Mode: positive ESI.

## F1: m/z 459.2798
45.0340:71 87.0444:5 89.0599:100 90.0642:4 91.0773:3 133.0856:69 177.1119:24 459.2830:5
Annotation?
Composition C20H43O11+; not identified further. Class: Organooxygen compounds.
Peak assignments: 45.0340 = C2H5O+; 87.0444 = C4H7O2+; 89.0599 = C4H9O2+; 133.0856 = C6H13O3+; 177.1119 = C8H17O4+; 459.2830 = precursor

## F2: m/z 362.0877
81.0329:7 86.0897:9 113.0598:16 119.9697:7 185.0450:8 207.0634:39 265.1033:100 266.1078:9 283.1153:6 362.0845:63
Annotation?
No confident match or formula.

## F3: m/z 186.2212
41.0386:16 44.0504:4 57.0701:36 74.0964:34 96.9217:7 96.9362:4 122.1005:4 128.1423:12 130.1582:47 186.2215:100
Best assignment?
Composition C12H28N+; not identified further.
Peak assignments: 41.0386 = C3H5+; 44.0504 = C2H6N+; 57.0701 = C4H9+; 74.0964 = C4H12N+; 128.1423 = C8H18N+ (loss of C4H10); 130.1582 = C8H20N+ (loss of C4H8); 186.2215 = precursor

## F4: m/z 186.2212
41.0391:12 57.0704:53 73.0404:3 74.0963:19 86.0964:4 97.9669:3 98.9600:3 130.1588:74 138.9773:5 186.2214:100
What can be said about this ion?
Composition C12H28N+; not identified further.
Peak assignments: 41.0391 = C3H5+; 57.0704 = C4H9+; 74.0963 = C4H12N+; 86.0964 = C5H12N+; 130.1588 = C8H20N+ (loss of C4H8); 186.2214 = precursor

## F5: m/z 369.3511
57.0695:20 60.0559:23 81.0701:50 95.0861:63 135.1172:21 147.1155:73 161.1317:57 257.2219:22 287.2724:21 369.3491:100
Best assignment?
Composition C27H45+; not identified further.
Peak assignments: 57.0695 = C4H9+; 81.0701 = C6H9+; 95.0861 = C7H11+; 135.1172 = C10H15+; 147.1155 = C11H15+; 161.1317 = C12H17+; 287.2724 = C21H35+ (loss of C6H10); 369.3491 = precursor
Candidates, with the chance of each: Cholesterol, CC(C)CCCC(C)C1CCC2C3CC=C4CC(O)CCC4(C)C3CCC12C as [M+H-H2O]+ 0.28; Cholesta-3,5-diene, CC(C)CCCC(C)C1CCC2C3CC=C4C=CCCC4(C)C3CCC12C as [M+H]+ 0.06; 5alpha-cholest-7-en-3beta-ol, CC(C)CCCC(C)C1CCC2C3=CCC4CC(O)CCC4(C)C3CCC21C as [M+H-H2O]+ 0.04; none of these 0.62

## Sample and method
Organism: Homo sapiens
Mass spectrometer: 6545 Q-TOF LC/MS
Title: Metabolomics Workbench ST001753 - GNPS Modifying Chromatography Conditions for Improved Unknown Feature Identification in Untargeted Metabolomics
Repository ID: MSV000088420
